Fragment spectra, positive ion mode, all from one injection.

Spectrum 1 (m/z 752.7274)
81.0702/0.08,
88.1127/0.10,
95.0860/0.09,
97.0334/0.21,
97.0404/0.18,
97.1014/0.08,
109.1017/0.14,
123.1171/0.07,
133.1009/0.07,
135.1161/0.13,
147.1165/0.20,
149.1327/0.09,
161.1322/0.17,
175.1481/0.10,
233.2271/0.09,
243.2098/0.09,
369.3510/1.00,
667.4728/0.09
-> Level 3: CE 24:1 | C51H90O2 | [M+NH4]+. Elutes at 19.3 min. Energy setting: 30.
Fragment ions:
- 233.2271 = C17H29+
- 175.1481 = C13H19+
- 161.1322 = C12H17+
- 149.1327 = C11H17+
- 147.1165 = C11H15+
- 133.1009 = C10H13+
- 123.1171 = C9H15+
- 109.1017 = C8H13+
- 97.1014 = C7H13+
- 95.0860 = C7H11+
- 88.1127 = C5H14N+
- 81.0702 = C6H9+

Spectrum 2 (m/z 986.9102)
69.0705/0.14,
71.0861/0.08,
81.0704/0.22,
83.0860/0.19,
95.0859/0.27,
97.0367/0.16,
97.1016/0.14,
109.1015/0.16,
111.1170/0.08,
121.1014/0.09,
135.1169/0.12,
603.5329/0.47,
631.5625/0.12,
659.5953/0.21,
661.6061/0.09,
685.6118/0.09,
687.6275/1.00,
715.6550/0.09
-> Level 3: TG 60:3 | C63H116O6 | [M+NH4]+. Only the total of carbons and double bonds is known. Elutes at 18.2 min. Energy setting: 30.
Fragment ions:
- 135.1169 = C10H15+
- 121.1014 = C9H13+
- 111.1170 = C8H15+
- 109.1015 = C8H13+
- 97.1016 = C7H13+
- 95.0859 = C7H11+
- 83.0860 = C6H11+
- 81.0704 = C6H9+
- 71.0861 = C5H11+
- 69.0705 = C5H9+

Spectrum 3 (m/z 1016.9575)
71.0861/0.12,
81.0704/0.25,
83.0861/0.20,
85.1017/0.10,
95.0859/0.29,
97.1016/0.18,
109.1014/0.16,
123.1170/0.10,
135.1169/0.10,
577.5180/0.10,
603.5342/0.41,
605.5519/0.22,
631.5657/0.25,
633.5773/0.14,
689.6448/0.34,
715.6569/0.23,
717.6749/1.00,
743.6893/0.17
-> [M+NH4]+ of TG 62:2, C65H122O6 (rule-based lipid annotation). Elutes at 19.2 min. Energy setting: 30.
Fragment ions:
- 689.6448 = C45H85O4+
- 605.5519 = C39H73O4+
- 135.1169 = C10H15+
- 123.1170 = C9H15+
- 109.1014 = C8H13+
- 97.1016 = C7H13+
- 95.0859 = C7H11+
- 85.1017 = C6H13+
- 83.0861 = C6H11+
- 81.0704 = C6H9+
- 71.0861 = C5H11+

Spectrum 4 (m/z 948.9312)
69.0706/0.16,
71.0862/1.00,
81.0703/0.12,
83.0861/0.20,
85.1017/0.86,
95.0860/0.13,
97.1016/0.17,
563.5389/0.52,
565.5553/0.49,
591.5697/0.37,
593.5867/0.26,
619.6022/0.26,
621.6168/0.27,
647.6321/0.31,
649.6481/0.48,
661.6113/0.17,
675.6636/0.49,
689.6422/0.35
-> Best ion formula, uncertain: C61H122NO5+. Elutes at 19.5 min. Energy setting: 30.
Fragment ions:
- 619.6022 = C41H79O3+
- 593.5867 = C39H77O3+
- 565.5553 = C37H73O3+
- 97.1016 = C7H13+
- 95.0860 = C7H11+
- 85.1017 = C6H13+
- 83.0861 = C6H11+
- 81.0703 = C6H9+
- 71.0862 = C5H11+
- 69.0706 = C5H9+

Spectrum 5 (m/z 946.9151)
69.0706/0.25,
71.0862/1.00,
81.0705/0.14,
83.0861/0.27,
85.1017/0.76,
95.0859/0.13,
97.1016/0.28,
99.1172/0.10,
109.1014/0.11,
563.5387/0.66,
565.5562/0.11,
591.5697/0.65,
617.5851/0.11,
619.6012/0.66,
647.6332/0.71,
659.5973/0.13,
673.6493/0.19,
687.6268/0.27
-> Best ion formula, uncertain: C61H120NO5+. Elutes at 18.9 min. Energy setting: 30.
Fragment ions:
- 673.6493 = C45H85O3+
- 565.5562 = C37H73O3+
- 109.1014 = C8H13+
- 99.1172 = C7H15+
- 97.1016 = C7H13+
- 95.0859 = C7H11+
- 85.1017 = C6H13+
- 83.0861 = C6H11+
- 81.0705 = C6H9+
- 71.0862 = C5H11+
- 69.0706 = C5H9+

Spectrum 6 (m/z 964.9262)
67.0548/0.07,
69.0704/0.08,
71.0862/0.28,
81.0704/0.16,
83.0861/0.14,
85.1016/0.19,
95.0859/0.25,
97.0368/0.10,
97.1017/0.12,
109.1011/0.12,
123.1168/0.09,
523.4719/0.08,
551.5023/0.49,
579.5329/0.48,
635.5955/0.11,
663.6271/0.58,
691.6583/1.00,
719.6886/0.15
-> [M+NH4]+ of TG 58:0, C61H118O6 (rule-based lipid annotation). Elutes at 19.2 min. Energy setting: 30.
Fragment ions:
- 123.1168 = C9H15+
- 109.1011 = C8H13+
- 97.1017 = C7H13+
- 95.0859 = C7H11+
- 85.1016 = C6H13+
- 83.0861 = C6H11+
- 81.0704 = C6H9+
- 71.0862 = C5H11+
- 69.0704 = C5H9+
- 67.0548 = C5H7+

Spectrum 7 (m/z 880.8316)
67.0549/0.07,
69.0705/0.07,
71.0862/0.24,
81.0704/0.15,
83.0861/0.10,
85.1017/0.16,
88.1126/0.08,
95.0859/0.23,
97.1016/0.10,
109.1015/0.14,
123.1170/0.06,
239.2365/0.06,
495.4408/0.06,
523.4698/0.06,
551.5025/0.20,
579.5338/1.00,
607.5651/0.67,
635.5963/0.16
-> [M+NH4]+ of TG 52:0, C55H106O6 (rule-based lipid annotation). Elutes at 17.6 min. Energy setting: 30.
Fragment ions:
- 495.4408 = C31H59O4+
- 123.1170 = C9H15+
- 109.1015 = C8H13+
- 97.1016 = C7H13+
- 95.0859 = C7H11+
- 88.1126 = C5H14N+
- 85.1017 = C6H13+
- 83.0861 = C6H11+
- 81.0704 = C6H9+
- 71.0862 = C5H11+
- 69.0705 = C5H9+
- 67.0549 = C5H7+

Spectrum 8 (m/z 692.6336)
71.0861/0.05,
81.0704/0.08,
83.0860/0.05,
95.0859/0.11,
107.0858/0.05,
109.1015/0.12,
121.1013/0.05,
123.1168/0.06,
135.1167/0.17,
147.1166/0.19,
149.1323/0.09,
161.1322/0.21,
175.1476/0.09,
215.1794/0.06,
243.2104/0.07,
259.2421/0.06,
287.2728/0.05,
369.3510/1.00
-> CE 20:3, C47H78O2, [M+NH4]+; cholesteryl ester by its class-specific fragments. Elutes at 17.3 min. Energy setting: 30.
Fragment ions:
- 259.2421 = C19H31+
- 243.2104 = C18H27+
- 215.1794 = C16H23+
- 175.1476 = C13H19+
- 161.1322 = C12H17+
- 149.1323 = C11H17+
- 147.1166 = C11H15+
- 135.1167 = C10H15+
- 123.1168 = C9H15+
- 121.1013 = C9H13+
- 109.1015 = C8H13+
- 107.0858 = C8H11+
- 95.0859 = C7H11+
- 83.0860 = C6H11+
- 81.0704 = C6H9+
- 71.0861 = C5H11+

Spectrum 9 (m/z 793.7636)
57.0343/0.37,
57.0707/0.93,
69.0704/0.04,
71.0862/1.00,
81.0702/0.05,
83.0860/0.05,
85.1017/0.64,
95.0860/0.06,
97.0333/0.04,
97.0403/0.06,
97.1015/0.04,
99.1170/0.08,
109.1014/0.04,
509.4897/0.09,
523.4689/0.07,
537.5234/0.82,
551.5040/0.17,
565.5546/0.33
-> C51H101O5+; most likely C51H100O5 as [M+H]+. No structure assigned. Class: Glycerolipids. (p = 0.91). Elutes at 17.3 min. Energy setting: 30.
Fragment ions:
- 551.5040 = C35H67O4+
- 99.1170 = C7H15+
- 95.0860 = C7H11+
- 85.1017 = C6H13+
- 83.0860 = C6H11+
- 81.0702 = C6H9+
- 71.0862 = C5H11+
- 57.0707 = C4H9+
- 57.0343 = C3H5O+

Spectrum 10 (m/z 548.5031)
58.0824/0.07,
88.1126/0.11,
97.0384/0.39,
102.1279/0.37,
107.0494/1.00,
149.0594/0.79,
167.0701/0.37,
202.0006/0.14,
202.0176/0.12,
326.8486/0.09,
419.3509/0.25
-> The ion is C35H66NO3+. Class: Fatty Acyls. (p = 0.99). Elutes at 17.7 min. Energy setting: 30.
Fragment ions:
- 167.0701 = C9H11O3+
- 149.0594 = C9H9O2+
- 107.0494 = C7H7O+

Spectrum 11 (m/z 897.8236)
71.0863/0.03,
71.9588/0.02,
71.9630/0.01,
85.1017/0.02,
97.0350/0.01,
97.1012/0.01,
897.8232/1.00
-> Best ion formula, uncertain: C57H110NaO5+. Elutes at 18.4 min. Energy setting: 30.
Fragment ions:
- 897.8232 = C57H110NaO5+ precursor
- 97.1012 = C7H13+
- 85.1017 = C6H13+
- 71.0863 = C5H11+

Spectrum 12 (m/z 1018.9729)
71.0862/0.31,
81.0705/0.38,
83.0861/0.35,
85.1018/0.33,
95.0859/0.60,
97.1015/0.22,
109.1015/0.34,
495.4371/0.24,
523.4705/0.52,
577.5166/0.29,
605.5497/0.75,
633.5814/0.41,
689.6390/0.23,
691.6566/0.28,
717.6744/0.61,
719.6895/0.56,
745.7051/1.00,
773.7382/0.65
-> triacylglycerol; TG 62:1; C65H124O6; [M+NH4]+. Elutes at 19.8 min. Energy setting: 30.
Fragment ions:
- 773.7382 = C51H97O4+
- 109.1015 = C8H13+
- 97.1015 = C7H13+
- 95.0859 = C7H11+
- 85.1018 = C6H13+
- 83.0861 = C6H11+
- 81.0705 = C6H9+
- 71.0862 = C5H11+

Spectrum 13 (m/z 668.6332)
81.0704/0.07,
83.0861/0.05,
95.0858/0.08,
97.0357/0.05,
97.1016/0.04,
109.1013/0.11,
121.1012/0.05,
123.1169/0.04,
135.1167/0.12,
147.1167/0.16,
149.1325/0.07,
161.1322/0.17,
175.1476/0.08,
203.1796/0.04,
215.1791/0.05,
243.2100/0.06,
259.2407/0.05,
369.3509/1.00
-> [M+NH4]+ of CE 18:1, C45H78O2 (rule-based lipid annotation). Double-bond position and branching are not determined. Elutes at 17.6 min. Energy setting: 30.
Fragment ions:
- 215.1791 = C16H23+
- 203.1796 = C15H23+
- 175.1476 = C13H19+
- 161.1322 = C12H17+
- 149.1325 = C11H17+
- 147.1167 = C11H15+
- 135.1167 = C10H15+
- 123.1169 = C9H15+
- 121.1012 = C9H13+
- 109.1013 = C8H13+
- 97.1016 = C7H13+
- 95.0858 = C7H11+
- 83.0861 = C6H11+
- 81.0704 = C6H9+

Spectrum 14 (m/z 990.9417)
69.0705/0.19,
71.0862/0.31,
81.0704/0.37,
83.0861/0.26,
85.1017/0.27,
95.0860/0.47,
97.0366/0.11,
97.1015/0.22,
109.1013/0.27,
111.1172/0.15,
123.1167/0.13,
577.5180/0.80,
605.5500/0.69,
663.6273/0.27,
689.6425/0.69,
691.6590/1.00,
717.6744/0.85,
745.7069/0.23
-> Level 3: TG 60:1 | C63H120O6 | [M+NH4]+. Elutes at 19.2 min. Energy setting: 30.
Fragment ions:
- 745.7069 = C49H93O4+
- 123.1167 = C9H15+
- 111.1172 = C8H15+
- 109.1013 = C8H13+
- 97.1015 = C7H13+
- 95.0860 = C7H11+
- 85.1017 = C6H13+
- 83.0861 = C6H11+
- 81.0704 = C6H9+
- 71.0862 = C5H11+
- 69.0705 = C5H9+

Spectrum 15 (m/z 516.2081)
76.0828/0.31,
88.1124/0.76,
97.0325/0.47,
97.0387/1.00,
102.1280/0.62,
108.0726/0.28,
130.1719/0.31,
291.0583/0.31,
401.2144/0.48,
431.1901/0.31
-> Best formula C24H28F2N7O2P as [M+H]+; not identified further. Elutes at 22.0 min. Energy setting: 30.
Fragment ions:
- 431.1901 = C21H27FN5O2P+•

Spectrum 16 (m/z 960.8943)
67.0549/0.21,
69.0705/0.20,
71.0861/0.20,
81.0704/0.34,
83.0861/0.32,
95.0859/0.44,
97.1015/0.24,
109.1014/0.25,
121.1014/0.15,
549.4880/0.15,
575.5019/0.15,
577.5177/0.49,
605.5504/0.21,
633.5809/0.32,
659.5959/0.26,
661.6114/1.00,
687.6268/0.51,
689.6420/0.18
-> Lipid: TG 58:2 (C61H114O6, [M+NH4]+). Elutes at 18.2 min. Energy setting: 30.
Fragment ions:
- 605.5504 = C39H73O4+
- 549.4880 = C35H65O4+
- 121.1014 = C9H13+
- 109.1014 = C8H13+
- 97.1015 = C7H13+
- 95.0859 = C7H11+
- 83.0861 = C6H11+
- 81.0704 = C6H9+
- 71.0861 = C5H11+
- 69.0705 = C5H9+
- 67.0549 = C5H7+

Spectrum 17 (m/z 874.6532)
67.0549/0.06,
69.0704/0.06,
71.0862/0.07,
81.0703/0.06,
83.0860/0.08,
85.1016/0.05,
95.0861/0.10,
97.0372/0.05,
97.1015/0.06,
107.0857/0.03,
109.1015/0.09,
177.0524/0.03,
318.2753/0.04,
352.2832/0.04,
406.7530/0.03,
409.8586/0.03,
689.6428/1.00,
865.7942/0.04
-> [M+H]+ of PS 42:1, C48H92NO10P (rule-based lipid annotation). Elutes at 22.2 min. Energy setting: 30.
Fragment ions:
- 109.1015 = C8H13+
- 97.1015 = C7H13+
- 95.0861 = C7H11+
- 85.1016 = C6H13+
- 83.0860 = C6H11+
- 81.0703 = C6H9+
- 71.0862 = C5H11+
- 69.0704 = C5H9+
- 67.0549 = C5H7+

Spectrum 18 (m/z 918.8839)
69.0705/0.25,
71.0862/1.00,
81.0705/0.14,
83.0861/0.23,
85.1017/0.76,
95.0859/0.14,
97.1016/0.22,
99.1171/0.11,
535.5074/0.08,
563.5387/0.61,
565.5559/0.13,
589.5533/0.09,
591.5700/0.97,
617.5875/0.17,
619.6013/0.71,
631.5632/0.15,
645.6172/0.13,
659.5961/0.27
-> C59H116NO5+; most likely C59H112O5 as [M+NH4]+. No structure assigned. Class: Glycerolipids. (p = 0.97). Elutes at 18.4 min. Energy setting: 30.
Fragment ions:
- 617.5875 = C41H77O3+
- 565.5559 = C37H73O3+
- 99.1171 = C7H15+
- 97.1016 = C7H13+
- 95.0859 = C7H11+
- 85.1017 = C6H13+
- 83.0861 = C6H11+
- 81.0705 = C6H9+
- 71.0862 = C5H11+
- 69.0705 = C5H9+

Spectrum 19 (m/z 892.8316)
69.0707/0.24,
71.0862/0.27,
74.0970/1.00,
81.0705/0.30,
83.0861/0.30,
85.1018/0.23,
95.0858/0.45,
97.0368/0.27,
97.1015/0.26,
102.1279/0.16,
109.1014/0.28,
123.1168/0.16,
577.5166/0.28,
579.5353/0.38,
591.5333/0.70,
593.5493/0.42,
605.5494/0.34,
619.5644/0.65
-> The ion is C56H110NO6+. Class: Glycerolipids. (p = 0.99). Elutes at 17.4 min. Energy setting: 30.
Fragment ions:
- 579.5353 = C37H71O4+
- 123.1168 = C9H15+
- 109.1014 = C8H13+
- 97.1015 = C7H13+
- 95.0858 = C7H11+
- 85.1018 = C6H13+
- 83.0861 = C6H11+
- 81.0705 = C6H9+
- 71.0862 = C5H11+
- 69.0707 = C5H9+

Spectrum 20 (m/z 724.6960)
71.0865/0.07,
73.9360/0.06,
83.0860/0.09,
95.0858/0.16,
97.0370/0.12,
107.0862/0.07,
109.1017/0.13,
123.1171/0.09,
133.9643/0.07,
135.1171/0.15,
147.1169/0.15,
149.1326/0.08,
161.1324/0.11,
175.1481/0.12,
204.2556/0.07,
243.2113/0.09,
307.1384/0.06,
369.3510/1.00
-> cholesteryl ester; CE 22:1; C49H86O2; [M+NH4]+. Elutes at 18.6 min. Energy setting: 30.
Fragment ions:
- 243.2113 = C18H27+
- 175.1481 = C13H19+
- 161.1324 = C12H17+
- 149.1326 = C11H17+
- 147.1169 = C11H15+
- 135.1171 = C10H15+
- 123.1171 = C9H15+
- 109.1017 = C8H13+
- 107.0862 = C8H11+
- 95.0858 = C7H11+
- 83.0860 = C6H11+
- 71.0865 = C5H11+

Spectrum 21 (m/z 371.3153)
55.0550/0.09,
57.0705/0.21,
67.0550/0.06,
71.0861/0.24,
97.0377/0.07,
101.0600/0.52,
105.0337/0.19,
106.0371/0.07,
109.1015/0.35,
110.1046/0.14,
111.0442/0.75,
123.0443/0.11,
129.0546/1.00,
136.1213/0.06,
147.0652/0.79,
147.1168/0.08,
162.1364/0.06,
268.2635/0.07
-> Level 3: C22H42O4 | [M+H]+ | Di(2-ethylhexyl) adipate or isomer | CCCCC(CC)COC(=O)CCCCC(=O)OCC(CC)CCCC. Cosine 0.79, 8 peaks. Elutes at 18.7 min. Energy setting: 30.
Fragment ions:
- 147.0652 = C6H11O4+
- 129.0546 = C6H9O3+
- 111.0442 = C6H7O2+
- 101.0600 = C5H9O2+
- 71.0861 = C5H11+
- 57.0705 = C4H9+
- 55.0550 = C4H7+

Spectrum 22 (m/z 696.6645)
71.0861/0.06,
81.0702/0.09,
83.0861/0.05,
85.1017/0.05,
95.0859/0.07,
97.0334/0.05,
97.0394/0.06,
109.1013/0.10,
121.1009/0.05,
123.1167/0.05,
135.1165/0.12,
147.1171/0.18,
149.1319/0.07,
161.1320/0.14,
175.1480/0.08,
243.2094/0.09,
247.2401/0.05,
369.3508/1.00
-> [M+NH4]+ of CE 20:1, C47H82O2 (rule-based lipid annotation). The chain is known only by its carbons and double bonds. Elutes at 18.1 min. Energy setting: 30.
Fragment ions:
- 175.1480 = C13H19+
- 161.1320 = C12H17+
- 149.1319 = C11H17+
- 147.1171 = C11H15+
- 135.1165 = C10H15+
- 123.1167 = C9H15+
- 121.1009 = C9H13+
- 109.1013 = C8H13+
- 95.0859 = C7H11+
- 85.1017 = C6H13+
- 83.0861 = C6H11+
- 81.0702 = C6H9+
- 71.0861 = C5H11+

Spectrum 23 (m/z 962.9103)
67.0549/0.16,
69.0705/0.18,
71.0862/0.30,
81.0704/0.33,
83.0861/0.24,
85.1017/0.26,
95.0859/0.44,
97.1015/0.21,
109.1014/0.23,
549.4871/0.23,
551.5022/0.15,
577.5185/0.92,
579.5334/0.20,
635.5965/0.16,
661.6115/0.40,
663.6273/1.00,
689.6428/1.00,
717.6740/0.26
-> Level 3: TG 58:1 | C61H116O6 | [M+NH4]+. Elutes at 18.6 min. Energy setting: 30.
Fragment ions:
- 109.1014 = C8H13+
- 97.1015 = C7H13+
- 95.0859 = C7H11+
- 85.1017 = C6H13+
- 83.0861 = C6H11+
- 81.0704 = C6H9+
- 71.0862 = C5H11+
- 69.0705 = C5H9+
- 67.0549 = C5H7+

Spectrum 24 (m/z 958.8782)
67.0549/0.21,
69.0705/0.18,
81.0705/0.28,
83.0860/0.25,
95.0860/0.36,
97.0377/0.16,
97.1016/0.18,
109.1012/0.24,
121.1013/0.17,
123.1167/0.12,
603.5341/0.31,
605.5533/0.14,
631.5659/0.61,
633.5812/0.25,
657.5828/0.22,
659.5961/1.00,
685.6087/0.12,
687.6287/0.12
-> Level 3: TG 58:3 | C61H112O6 | [M+NH4]+. Elutes at 17.8 min. Energy setting: 30.
Fragment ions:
- 687.6287 = C45H83O4+
- 657.5828 = C43H77O4+
- 631.5659 = C41H75O4+
- 605.5533 = C39H73O4+
- 123.1167 = C9H15+
- 121.1013 = C9H13+
- 109.1012 = C8H13+
- 97.1016 = C7H13+
- 95.0860 = C7H11+
- 83.0860 = C6H11+
- 81.0705 = C6H9+
- 69.0705 = C5H9+
- 67.0549 = C5H7+

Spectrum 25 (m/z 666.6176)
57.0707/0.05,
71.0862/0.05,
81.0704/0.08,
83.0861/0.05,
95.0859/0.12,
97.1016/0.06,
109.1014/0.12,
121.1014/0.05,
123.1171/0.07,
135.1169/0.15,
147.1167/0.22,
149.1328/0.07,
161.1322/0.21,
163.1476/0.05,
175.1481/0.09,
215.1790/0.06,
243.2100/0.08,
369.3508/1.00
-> cholesteryl ester; CE 18:2; C45H76O2; [M+NH4]+. Elutes at 17.3 min. Energy setting: 30.
Fragment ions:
- 175.1481 = C13H19+
- 163.1476 = C12H19+
- 161.1322 = C12H17+
- 149.1328 = C11H17+
- 147.1167 = C11H15+
- 135.1169 = C10H15+
- 123.1171 = C9H15+
- 121.1014 = C9H13+
- 109.1014 = C8H13+
- 97.1016 = C7H13+
- 95.0859 = C7H11+
- 83.0861 = C6H11+
- 81.0704 = C6H9+
- 71.0862 = C5H11+
- 57.0707 = C4H9+

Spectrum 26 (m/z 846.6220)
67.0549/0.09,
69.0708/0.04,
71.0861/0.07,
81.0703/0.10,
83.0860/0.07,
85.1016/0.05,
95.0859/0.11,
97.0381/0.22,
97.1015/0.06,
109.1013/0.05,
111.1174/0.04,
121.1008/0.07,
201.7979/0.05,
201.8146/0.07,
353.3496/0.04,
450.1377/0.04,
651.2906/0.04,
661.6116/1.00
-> [M+H]+ of PS 40:1, C46H88NO10P (rule-based lipid annotation). Elutes at 22.3 min. Energy setting: 30.
Fragment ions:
- 121.1008 = C9H13+
- 111.1174 = C8H15+
- 109.1013 = C8H13+
- 97.1015 = C7H13+
- 95.0859 = C7H11+
- 85.1016 = C6H13+
- 83.0860 = C6H11+
- 81.0703 = C6H9+
- 71.0861 = C5H11+
- 69.0708 = C5H9+
- 67.0549 = C5H7+

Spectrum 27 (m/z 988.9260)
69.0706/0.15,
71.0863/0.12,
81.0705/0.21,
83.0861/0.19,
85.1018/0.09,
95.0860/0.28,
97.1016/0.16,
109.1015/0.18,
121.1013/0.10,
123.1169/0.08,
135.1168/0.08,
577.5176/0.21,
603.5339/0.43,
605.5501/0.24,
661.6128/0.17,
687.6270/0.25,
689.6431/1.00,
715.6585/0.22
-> Lipid: TG 60:2 (C63H118O6, [M+NH4]+). Elutes at 18.7 min. Energy setting: 30.
Fragment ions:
- 661.6128 = C43H81O4+
- 135.1168 = C10H15+
- 123.1169 = C9H15+
- 121.1013 = C9H13+
- 109.1015 = C8H13+
- 97.1016 = C7H13+
- 95.0860 = C7H11+
- 85.1018 = C6H13+
- 83.0861 = C6H11+
- 81.0705 = C6H9+
- 71.0863 = C5H11+
- 69.0706 = C5H9+

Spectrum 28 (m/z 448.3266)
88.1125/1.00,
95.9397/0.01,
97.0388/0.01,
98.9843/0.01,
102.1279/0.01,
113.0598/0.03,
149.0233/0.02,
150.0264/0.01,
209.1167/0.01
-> Level 4: C23H46NO7+. Elutes at 19.0 min. Energy setting: 30.

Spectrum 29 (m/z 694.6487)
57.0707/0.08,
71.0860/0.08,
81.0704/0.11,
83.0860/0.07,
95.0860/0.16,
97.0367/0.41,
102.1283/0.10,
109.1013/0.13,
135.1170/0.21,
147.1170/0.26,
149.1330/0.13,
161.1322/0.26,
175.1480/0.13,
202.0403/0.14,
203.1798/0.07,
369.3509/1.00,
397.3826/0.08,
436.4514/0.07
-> cholesteryl ester; CE 20:2; C47H80O2; [M+NH4]+. Elutes at 17.7 min. Energy setting: 30.
Fragment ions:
- 436.4514 = C29H58NO+
- 203.1798 = C15H23+
- 175.1480 = C13H19+
- 161.1322 = C12H17+
- 149.1330 = C11H17+
- 147.1170 = C11H15+
- 135.1170 = C10H15+
- 109.1013 = C8H13+
- 102.1283 = C6H16N+
- 95.0860 = C7H11+
- 83.0860 = C6H11+
- 81.0704 = C6H9+
- 71.0860 = C5H11+
- 57.0707 = C4H9+

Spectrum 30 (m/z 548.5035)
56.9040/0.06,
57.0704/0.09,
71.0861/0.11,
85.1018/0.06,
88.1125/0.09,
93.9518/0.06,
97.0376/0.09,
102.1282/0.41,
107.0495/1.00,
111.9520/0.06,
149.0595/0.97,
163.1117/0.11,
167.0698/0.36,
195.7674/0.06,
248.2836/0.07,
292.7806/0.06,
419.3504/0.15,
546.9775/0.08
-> The ion is C35H66NO3+. (p = 0.99). Elutes at 18.4 min. Energy setting: 30.
Fragment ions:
- 167.0698 = C9H11O3+
- 163.1117 = C11H15O+
- 149.0595 = C9H9O2+
- 107.0495 = C7H7O+
- 85.1018 = C6H13+
- 71.0861 = C5H11+
- 57.0704 = C4H9+

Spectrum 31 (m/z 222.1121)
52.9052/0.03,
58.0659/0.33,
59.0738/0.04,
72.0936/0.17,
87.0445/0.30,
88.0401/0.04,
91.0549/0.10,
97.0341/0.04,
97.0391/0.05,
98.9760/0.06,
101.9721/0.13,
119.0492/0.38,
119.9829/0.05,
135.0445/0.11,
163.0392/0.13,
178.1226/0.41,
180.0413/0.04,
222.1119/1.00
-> The ion is C12H16NO3+. (p = 0.99). Elutes at 22.6 min. Energy setting: 30.
Fragment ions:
- 222.1119 = C12H16NO3+ precursor
- 178.1226 = C11H16NO+ (loss of CO2)
- 163.0392 = C9H7O3+ (loss of C3H9N)
- 135.0445 = C8H7O2+ (loss of C4H9NO)
- 119.0492 = C8H7O+
- 91.0549 = C7H7+
- 88.0401 = C3H6NO2+
- 87.0445 = C4H7O2+
- 58.0659 = C3H8N+
Structure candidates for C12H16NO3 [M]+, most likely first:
- C[N+](C)(C)C(C(=O)O)C(=O)c1ccccc1 (in silico), p=13%
- other, p=87%

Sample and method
Source: Mus musculus
Mass spectrometer: Thermo Q Exactive Plus Orbitrap
Study design: Mouse N2A cells lacking Piezo1 were transfected with an empty tdTomato vector (mock), TMEM120A or TMEM120B. Lipid profiles were compared to test whether TMEM120A changes cellular lipid content, which could explain its inhibition of PIEZO2 channels.
Sample metadata: method: positive ionization, reversed phase lipidomics; time: 48 hours after transfection; strain: N2A Piezo1 knockout cell line; material: Neuro2A cells; chromatography: Reversed phase; Agilent InfinityLab Poroshell 120 EC-C18 (100 x 3mm,2.7um)
Dataset: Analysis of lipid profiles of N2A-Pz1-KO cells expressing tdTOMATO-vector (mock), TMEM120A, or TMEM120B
